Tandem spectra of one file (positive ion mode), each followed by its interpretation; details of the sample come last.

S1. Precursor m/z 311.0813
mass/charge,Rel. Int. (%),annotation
92.050,37,C6H6N+
93.055,5,
108.044,57,C6H6NO+
109.047,5,
127.050,4,C5H7N2O2+ loss of C7H8N2O2S
154.061,7,C6H8N3O2+ loss of C6H7NO2S
155.068,5,
156.012,25,C6H6NO2S+ loss of C6H9N3O2
156.077,74,C6H10N3O2+ loss of C6H5NO2S
157.080,6,
173.059,8,
218.025,5,
245.105,6,
311.081,100,precursor
What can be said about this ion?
C12H14N4O4S, seen as [M+H]+. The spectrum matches Sulfadimethoxine, COc1cc(NS(=O)(=O)c2ccc(N)cc2)nc(OC)n1 (MSI level 2). The isomer Sulfadoxine (COc1ncnc(NS(=O)(=O)c2ccc(N)cc2)c1OC) fits about as well. Class: Benzene and substituted derivatives. tR 363 s.

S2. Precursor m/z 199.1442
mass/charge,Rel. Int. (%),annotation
82.065,6,C5H8N+ loss of C5H11NO2
84.080,6,C5H10N+ loss of C5H9NO2
95.060,9,C5H7N2+ loss of C5H12O2
99.091,14,C5H11N2+ loss of C5H8O2
123.092,15,C7H11N2+ loss of C3H8O2
127.087,7,C6H11N2O+ loss of C4H8O
139.087,6,C7H11N2O+ loss of C3H8O
140.094,8,
157.097,6,C7H13N2O2+ loss of C3H6
163.123,7,C10H15N2+ loss of 2 H2O
165.103,5,C9H13N2O+ loss of CH6O
197.129,11,
197.165,9,
199.144,100,precursor
What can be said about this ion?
The ion is C10H19N2O2+. tR 391 s.

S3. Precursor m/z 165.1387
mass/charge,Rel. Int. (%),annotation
121.076,6,C7H9N2+ loss of C3H8
122.083,5,
135.091,67,C8H11N2+ loss of C2H6
136.095,7,
149.107,8,C9H13N2+ loss of CH4
150.115,29,C9H14N2+•
165.139,100,precursor
Annotation?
The ion is C10H17N2+. tR 461 s.

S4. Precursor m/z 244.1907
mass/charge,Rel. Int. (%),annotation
79.054,7,C6H7+ loss of C7H19NO3
81.069,11,C6H9+ loss of C7H17NO3
83.085,13,C6H11+ loss of C7H15NO3
93.070,7,C7H9+ loss of C6H17NO3
95.085,11,C7H11+ loss of C6H15NO3
97.101,8,C7H13+ loss of C6H13NO3
100.075,11,C5H10NO+ loss of C8H16O2
107.085,7,C8H11+ loss of C5H15NO3
163.148,6,C12H19+ loss of CH7NO3
180.175,9,C12H22N+ loss of CH2O2 + H2O
198.186,7,C12H24NO+ loss of CH2O2
208.170,17,C13H22NO+ loss of 2 H2O
226.180,100,C13H24NO2+ loss of H2O
227.184,14,
What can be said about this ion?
C13H26NO3+; most likely C13H25NO3 as [M+H]+. No structure assigned. Likely class: Fatty Acyls. tR 462 s.
Candidates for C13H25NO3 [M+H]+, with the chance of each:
0.21 13-amino-13-oxotridecanoic acid, NC(=O)CCCCCCCCCCCC(=O)O (in silico)
0.79 none of these

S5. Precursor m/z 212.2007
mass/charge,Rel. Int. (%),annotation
88.075,6,C4H10NO+ loss of C9H16
109.100,4,C8H13+ loss of C5H13NO
122.084,8,
127.112,48,C8H15O+ loss of C5H11N
139.086,7,
144.138,39,C8H18NO+ loss of C5H8
145.142,4,
149.108,7,
156.139,23,C9H18NO+ loss of C4H8
165.138,4,
181.134,4,
189.126,5,
204.150,16,
212.201,100,precursor
What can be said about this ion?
The ion is C13H26NO+. tR 469 s.
Candidates, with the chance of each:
0.09 N-[(E)-pent-3-enyl]octanamide, CC=CCCNC(=O)CCCCCCC as [M+H]+
0.03 N-(3-hydroxypentyl)octanamide, CCCCCCCC(=O)NCCC(O)CC as [M+H-H2O]+
0.88 none of these

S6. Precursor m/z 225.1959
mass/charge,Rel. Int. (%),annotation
70.065,5,C4H8N+ loss of C9H17NO
72.080,7,C4H10N+ loss of C9H15NO
82.065,26,C5H8N+ loss of C8H17NO
83.073,31,
85.076,22,C4H9N2+ loss of C9H16O
99.091,100,C5H11N2+ loss of C8H14O
100.099,25,
127.086,8,C6H11N2O+ loss of C7H14
144.138,5,C8H18NO+ loss of C5H7N
207.186,16,C13H23N2+ loss of H2O
209.201,8,
225.196,46,precursor
Which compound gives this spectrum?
The ion is C13H25N2O+. tR 528 s.

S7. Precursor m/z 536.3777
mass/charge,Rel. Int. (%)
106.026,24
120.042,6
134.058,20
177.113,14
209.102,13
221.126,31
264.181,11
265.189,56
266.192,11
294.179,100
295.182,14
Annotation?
Not annotated. tR 529 s.

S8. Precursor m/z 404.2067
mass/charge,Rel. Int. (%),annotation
69.032,5,C4H5O+
91.054,4,C7H7+
93.070,16,C7H9+
105.070,100,C8H9+
106.074,6,
111.044,5,C6H7O2+
119.049,21,C8H7O+
121.065,49,C8H9O+
129.054,7,C6H9O3+
147.065,9,C6H11O4+
267.124,13,C14H19O5+ loss of C8H11NO
387.180,17,C22H27O6+ loss of NH3
What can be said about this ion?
The ion is C22H30NO6+. tR 545 s.

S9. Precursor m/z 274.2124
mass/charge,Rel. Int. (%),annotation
73.052,22,
84.081,12,C5H10N+ loss of C8H18N2O3
86.060,59,C4H8NO+ loss of C9H20N2O2
88.075,32,C4H10NO+ loss of C9H18N2O2
100.076,33,C5H10NO+ loss of C8H18N2O2
114.091,16,C6H12NO+ loss of C7H16N2O2
128.107,12,C7H14NO+ loss of C6H14N2O2
157.146,100,
158.150,12,
189.136,11,
201.160,9,C10H21N2O2+ loss of C3H7NO
227.212,37,
244.214,67,
245.218,11,
Identity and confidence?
C13H27N3O3, seen as [M+H]+. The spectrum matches Fragin, CC(C)C(CNC(=O)CCCCCCC)[N+]([O-])=NO (MSI level 2). tR 546 s.

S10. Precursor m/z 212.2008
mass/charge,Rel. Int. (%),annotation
69.069,2,C5H9+ loss of C8H17NO
84.081,9,C5H10N+ loss of C8H16O
86.096,42,C5H12N+ loss of C8H14O
87.100,3,
88.075,3,C4H10NO+ loss of C9H16
109.101,4,C8H13+ loss of C5H13NO
127.111,37,C8H15O+ loss of C5H11N
128.115,4,
144.138,22,C8H18NO+ loss of C5H8
145.141,2,
156.138,13,C9H18NO+ loss of C4H8
210.185,4,
210.205,4,
212.201,100,precursor
Annotation?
C13H26NO+; most likely C13H25NO as [M+H]+. No structure assigned. tR 548 s.
Candidates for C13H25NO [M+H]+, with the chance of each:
0.12 C=CCCCNC(=O)CCCCCCC (in silico)
0.04 1-(2-methylpyrrolidin-1-yl)octan-1-one, CCCCCCCC(=O)N1CCCC1C
0.84 none of these

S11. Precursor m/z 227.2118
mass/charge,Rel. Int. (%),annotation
84.080,85,C5H10N+ loss of C8H17NO
85.083,5,
101.107,47,C5H13N2+ loss of C8H14O
144.138,12,C8H18NO+ loss of C5H9N
167.154,8,
209.201,13,
210.185,13,C13H24NO+ loss of NH3
227.211,100,precursor
Identity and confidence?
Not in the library, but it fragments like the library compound (CCCCCCCC(=O)NCCCCCN) offset by -2.0157 = -H2. 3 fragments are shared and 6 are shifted. That gives C13H26N2O ([M+H]+). Most simply two fewer hydrogens (one more ring or double bond), position undetermined. The scaffold is a hypothesis. Co-elutes with S9, which gives this ion as a fragment: possibly formed in the source. tR 549 s.

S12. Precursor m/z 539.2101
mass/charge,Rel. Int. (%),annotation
195.063,29,C8H12NaO4+
281.100,58,
282.103,6,
367.137,22,
368.140,5,
453.173,6,
539.210,100,precursor
Best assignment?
The ion is C24H36NaO12+. tR 622 s.

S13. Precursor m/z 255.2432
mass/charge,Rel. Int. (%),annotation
84.081,73,C5H10N+ loss of C10H21NO
85.084,5,
101.107,37,C5H13N2+ loss of C10H18O
102.091,7,
172.170,10,C10H22NO+ loss of C5H9N
195.187,7,
237.233,9,
238.217,10,C15H28NO+ loss of NH3
255.243,100,precursor
Which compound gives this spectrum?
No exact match. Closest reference: a known compound, CCCCCCCCCC(=O)NCCCCCN ([M+H]+ 257.2587), shifted by -2.0157 (-H2). 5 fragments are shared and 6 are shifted. Ion C15H31N2O+, neutral C15H30N2O. Likely change: two fewer hydrogens (one more ring or double bond). The link is tentative. tR 666 s.

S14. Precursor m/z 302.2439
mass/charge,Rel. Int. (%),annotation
73.052,28,
84.081,14,C5H10N+
86.060,57,C4H8NO+
88.076,26,C4H10NO+
100.076,27,C5H10NO+
128.107,11,C7H14NO+ loss of C8H18N2O2
142.123,27,C8H16NO+ loss of C7H16N2O2
185.177,100,
186.181,12,
229.191,8,C12H25N2O2+ loss of C3H7NO
242.212,9,C14H28NO2+ loss of CH4N2O
255.243,39,
272.246,78,
273.250,15,
Annotation?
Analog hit: Fragin | CCCCCCCC(=O)NCC(C(C)C)[N+]([O-])=NO | [M+H]+ | delta +28.0313 | +C2H4. (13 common, 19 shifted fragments) Formula C15H31N3O3, [M+H]+. Most simply C2H4 more (chain two carbons longer, or two methyls), position undetermined. tR 668 s.

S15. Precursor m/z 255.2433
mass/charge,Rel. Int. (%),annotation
84.081,99,C5H10N+ loss of C10H21NO
85.083,7,
101.107,47,C5H13N2+ loss of C10H18O
172.170,14,C10H22NO+ loss of C5H9N
195.186,11,
237.232,14,
238.216,12,C15H28NO+ loss of NH3
255.244,100,precursor
Best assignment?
Level 3: related to the [M+H]+ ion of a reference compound, CCCCCCCCCC(=O)NCCCCCN, with -H2 (-2.0157 Da). 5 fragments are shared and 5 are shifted. So [M+H]+ of C15H30N2O. Most simply two fewer hydrogens (one more ring or double bond), position undetermined. The link is tentative. tR 692 s.

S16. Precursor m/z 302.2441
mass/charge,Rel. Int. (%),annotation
73.052,30,
84.081,18,C5H10N+
86.060,65,C4H8NO+
88.076,30,C4H10NO+
100.076,28,C5H10NO+
101.107,8,C5H13N2+
128.107,12,C7H14NO+ loss of C8H18N2O2
142.123,32,C8H16NO+ loss of C7H16N2O2
185.177,100,
186.181,11,
242.212,9,C14H28NO2+ loss of CH4N2O
255.243,38,
272.246,76,
273.249,14,
What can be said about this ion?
Level 3: related to the [M+H]+ ion of Fragin, CCCCCCCC(=O)NCC(C(C)C)[N+]([O-])=NO, with +C2H4 (+28.0313 Da). (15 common, 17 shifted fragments) That gives C15H31N3O3 ([M+H]+). Suggests C2H4 more (chain two carbons longer, or two methyls). tR 711 s.

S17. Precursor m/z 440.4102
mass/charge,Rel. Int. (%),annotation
81.070,6,C6H9+
84.081,9,C5H10N+
85.065,13,C5H9O+
102.091,41,C5H12NO+
123.117,9,C9H15+
283.264,79,C18H35O2+ loss of C9H19NO
284.267,13,
340.322,36,C21H42NO2+ loss of C6H12O
341.324,7,
440.410,100,precursor
What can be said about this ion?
C27H54NO3+; most likely C27H53NO3 as [M+H]+. No structure assigned. tR 819 s.
Candidates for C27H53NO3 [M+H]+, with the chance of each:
0.20 CCCCCCCCCCCCCCCC(=O)OCCN1C(C)(C)CC(O)CC1(C)C (in silico)
0.80 none of these

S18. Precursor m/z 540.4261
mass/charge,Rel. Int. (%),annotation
81.070,19,C6H9+
84.081,9,C5H10N+
95.085,5,C7H11+
102.091,59,C5H12NO+
123.117,48,C9H15+
124.120,4,
128.107,5,C7H14NO+
283.263,88,C18H35O2+
284.267,16,
340.321,88,C21H42NO2+
341.325,20,
366.337,5,C23H44NO2+ loss of C8H14O4
540.425,100,precursor
Which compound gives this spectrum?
C31H58NO6+; most likely C31H57NO6 as [M+H]+. No structure assigned. tR 840 s.
Candidates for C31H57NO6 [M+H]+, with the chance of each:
0.23 CCCCCCCCCCCCCCCC(=O)OCCN1C(C)(C)CC(OC(=O)CCC(=O)O)CC1(C)C (in silico)
0.77 none of these

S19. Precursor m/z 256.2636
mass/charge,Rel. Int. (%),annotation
69.069,1,C5H9+ loss of C11H25NO
71.085,1,C5H11+ loss of C11H23NO
74.060,3,C3H8NO+ loss of C13H26
83.085,2,C6H11+ loss of C10H23NO
84.081,4,
85.101,1,C6H13+ loss of C10H21NO
86.060,2,C4H8NO+ loss of C12H26
88.075,12,C4H10NO+ loss of C12H24
100.076,1,C5H10NO+ loss of C11H24
101.107,2,
102.091,7,C5H12NO+ loss of C11H22
116.108,2,C6H14NO+ loss of C10H20
130.122,1,C7H16NO+ loss of C9H18
256.264,100,precursor
Annotation?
Formula C16H33NO, ion [M+H]+. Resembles Palmitamide (CCCCCCCCCCCCCCCC(N)=O) but not peak for peak; possibly an isomer. Shorthand FA 16:0 amide. Branching and double-bond position are not determined by this spectrum. Class: Fatty Acyls. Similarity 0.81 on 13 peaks. tR 866 s.

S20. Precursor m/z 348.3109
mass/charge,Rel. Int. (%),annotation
71.085,10,C5H11+
81.070,11,C6H9+
83.085,8,C6H11+
85.101,13,C6H13+
95.085,30,C7H11+
109.101,12,C8H13+
131.002,11,
239.237,84,C16H31O+ loss of C3H11NO3
240.241,14,
257.247,7,C16H33O2+ loss of C3H9NO2
313.274,100,C19H37O3+ loss of H2O + NH3
314.278,22,
331.218,7,
331.285,22,C19H39O4+ loss of NH3
Which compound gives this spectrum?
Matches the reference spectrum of MG 16:0: C19H38O4, ion [M+NH4]+. (monoacylglycerol). tR 877 s.

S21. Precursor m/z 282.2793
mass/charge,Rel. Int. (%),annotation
69.070,9,C5H9+
81.070,7,C6H9+
83.085,16,C6H11+ loss of C12H25NO
93.070,6,C7H9+ loss of C11H27NO
95.085,10,C7H11+ loss of C11H25NO
97.065,6,
97.101,14,C7H13+ loss of C11H23NO
100.075,8,C5H10NO+ loss of C13H26
109.101,6,C8H13+ loss of C10H23NO
114.091,7,C6H12NO+ loss of C12H24
135.117,6,C10H15+ loss of C8H21NO
247.242,14,C18H31+ loss of H2O + NH3
265.253,17,C18H33O+ loss of NH3
282.279,100,precursor
Identity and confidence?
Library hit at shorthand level: FA 18:1 amide | C18H35NO | [M+H]+. tR 887 s.

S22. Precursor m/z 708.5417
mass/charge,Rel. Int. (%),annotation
95.085,3,C7H11+
109.101,4,C8H13+
126.055,7,C6H8NO2+
137.132,4,C10H17+
144.066,8,C6H10NO3+
162.077,22,C6H12NO4+
163.148,4,C12H19+
180.087,53,C6H14NO5+
181.090,4,
204.087,8,C8H14NO5+
222.098,21,C8H16NO6+
690.530,8,C41H72NO7+ loss of H2O
691.533,5,
708.538,100,precursor
Identity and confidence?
Putatively Bacteriohopanetetrol carbapseudopentose ether (C41H73NO8, [M+H]+): OC1C(N)C(OCC(O)C(O)C(O)CCC(C)C2CCC3(C)C2CCC2(C)C3CCC3C4(C)CCCC(C)(C)C4CCC32C)C(O)(CO)C1O. Compound class: Lipids and lipid-like molecules / Prenol lipids. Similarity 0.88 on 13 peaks. tR 906 s.

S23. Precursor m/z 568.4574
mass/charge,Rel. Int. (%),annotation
81.070,12,C6H9+
84.081,6,C5H10N+
95.085,3,C7H11+
102.091,40,C5H12NO+
123.117,37,C9H15+
124.121,4,
128.107,3,C7H14NO+
296.195,5,
311.295,60,C20H39O2+
312.298,12,
368.353,73,C23H46NO2+
369.356,17,
394.368,4,C25H48NO2+ loss of C8H14O4
568.456,100,precursor
Which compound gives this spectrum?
C33H62NO6+; most likely C33H61NO6 as [M+H]+. No structure assigned. tR 926 s.
Candidates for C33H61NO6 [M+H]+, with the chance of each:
0.22 CCCCCCCCCCCCCCCCCC(=O)OCCN1C(C)(C)CC(OC(=O)CCC(=O)O)CC1(C)C (in silico)
0.78 none of these

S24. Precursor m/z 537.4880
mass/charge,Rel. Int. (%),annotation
81.070,12,C6H9+
83.085,18,C6H11+
95.085,14,C7H11+
97.101,18,C7H13+
121.101,12,C9H13+
135.117,17,C10H15+
139.112,11,C9H15O+
149.133,15,C11H17+
163.148,10,C12H19+
233.227,29,C17H29+
251.237,95,C17H31O+
252.241,17,
269.248,100,C17H33O2+
270.252,17,
Annotation?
The ion is C34H65O4+. Likely class: Fatty Acyls. tR 930 s.

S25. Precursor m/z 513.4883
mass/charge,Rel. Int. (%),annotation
71.085,12,C5H11+
81.070,9,C6H9+
83.085,12,C6H11+
85.101,19,C6H13+
95.086,23,C7H11+
97.102,9,C7H13+
109.101,15,C8H13+
123.117,7,C9H15+
156.139,6,
239.237,100,C16H31O+
240.239,17,
257.248,80,C16H33O2+
258.251,9,
275.259,16,C16H35O3+
What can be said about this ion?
The ion is C32H65O4+. tR 948 s.

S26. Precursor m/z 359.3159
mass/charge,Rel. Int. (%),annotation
71.085,26,C5H11+
81.070,29,C6H9+
83.085,17,C6H11+
85.101,33,C6H13+
95.085,64,C7H11+
97.101,27,C7H13+
109.101,32,C8H13+
111.117,12,C8H15+
123.117,15,C9H15+
267.268,95,C18H35O+ loss of C3H8O3
268.272,18,
285.279,13,C18H37O2+ loss of C3H6O2
341.305,100,C21H41O3+ loss of H2O
342.309,22,
Which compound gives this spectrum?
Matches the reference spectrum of MG 18:0: C21H42O4, ion [M+H]+. (monoacylglycerol). tR 975 s.

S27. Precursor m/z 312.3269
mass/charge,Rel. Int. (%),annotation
74.060,3,C3H8NO+
83.085,3,C6H11+
88.075,14,C4H10NO+
102.091,13,C5H12NO+
116.108,4,C6H14NO+ loss of C14H28
312.326,100,precursor
Which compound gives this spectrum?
C20H42NO+; most likely C20H41NO as [M+H]+. No structure assigned. Likely class: Fatty Acyls. tR 1061 s.
Candidates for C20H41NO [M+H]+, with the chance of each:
0.50 Icosanamide, CCCCCCCCCCCCCCCCCCCC(N)=O
0.04 3,7,11,15-tetramethylhexadecanamide, CC(C)CCCC(C)CCCC(C)CCCC(C)CC(N)=O
0.46 none of these

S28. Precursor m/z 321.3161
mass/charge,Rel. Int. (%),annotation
69.070,5,C5H9+
81.070,10,C6H9+
83.086,13,C6H11+
93.069,8,C7H9+
95.086,21,C7H11+
97.102,15,C7H13+
109.101,7,C8H13+
111.116,6,C8H15+
121.101,6,C9H13+
135.117,5,C10H15+ loss of C12H26O
207.161,5,
303.306,13,C22H39+ loss of H2O
321.316,100,precursor
What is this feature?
Tentative composition C22H41O+. Another ion of the same compound would help confirm this. tR 1070 s.

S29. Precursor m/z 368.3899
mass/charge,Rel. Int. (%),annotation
83.086,5,C6H11+
130.158,11,C8H20N+
312.326,11,C20H42NO+ loss of C4H8
368.389,100,precursor
Which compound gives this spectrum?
The ion is C24H50NO+. Likely class: Fatty Acyls. tR 1178 s.

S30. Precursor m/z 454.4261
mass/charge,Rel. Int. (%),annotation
86.060,16,C4H8NO+
366.410,9,C25H52N+ loss of C3H4O3
376.394,4,C26H50N+ loss of C2H6O3
394.404,100,C26H52NO+ loss of C2H4O2
395.408,28,
436.415,35,C28H54NO2+ loss of H2O
437.418,11,
454.425,8,precursor
Identity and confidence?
C28H56NO3+; most likely C28H55NO3 as [M+H]+. No structure assigned. tR 1179 s.
Candidates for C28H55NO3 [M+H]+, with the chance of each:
0.12 CCCCCCCCCCCCCCCCCCCCCCCC(=O)C(CO)NC(C)=O (in silico)
0.88 none of these

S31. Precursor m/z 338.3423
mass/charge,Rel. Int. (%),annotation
81.070,9,C6H9+
83.086,13,C6H11+
93.070,8,C7H9+
95.085,12,C7H11+
97.064,6,
97.102,10,C7H13+
100.075,5,C5H10NO+
109.101,8,C8H13+
111.080,6,
111.118,6,C8H15+
128.107,6,
303.305,10,C22H39+ loss of H2O + NH3
321.315,21,C22H41O+ loss of NH3
338.342,100,precursor
Annotation?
Level 3: C22H43NO | [M+H]+ | FA 22:1 amide or isomer. Double-bond position and branching are not determined. Compound class: fatty acid amide. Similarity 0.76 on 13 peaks. tR 1187 s.

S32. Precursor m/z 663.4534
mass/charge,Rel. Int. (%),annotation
383.141,22,C22H24O4P+
384.144,5,
439.203,68,C26H32O4P+
440.207,16,
495.266,95,C30H40O4P+ loss of C12H24
496.270,28,
497.271,5,
551.328,13,C34H48O4P+ loss of C8H16
552.332,5,
607.390,20,C38H56O4P+ loss of C4H8
608.395,8,
663.452,100,precursor
What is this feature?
Neutral formula C42H63O4P ([M+H]+); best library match Tris(2,4-di-tert-butylphenyl)phosphate, SMILES CC(C)(C)c1ccc(OP(=O)(Oc2ccc(C(C)(C)C)cc2C(C)(C)C)Oc2ccc(C(C)(C)C)cc2C(C)(C)C)c(C(C)(C)C)c1. tR 1339 s.

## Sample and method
Source: Burkholderia cenocepacia
Instrument: impact II
Preparation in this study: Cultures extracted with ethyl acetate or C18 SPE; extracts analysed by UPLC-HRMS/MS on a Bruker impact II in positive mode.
This injection: medium: M9 minimal medium; strain: K56-2; extract: ethyl acetate; method: positive mode, impact II; genotype: wild type
Title: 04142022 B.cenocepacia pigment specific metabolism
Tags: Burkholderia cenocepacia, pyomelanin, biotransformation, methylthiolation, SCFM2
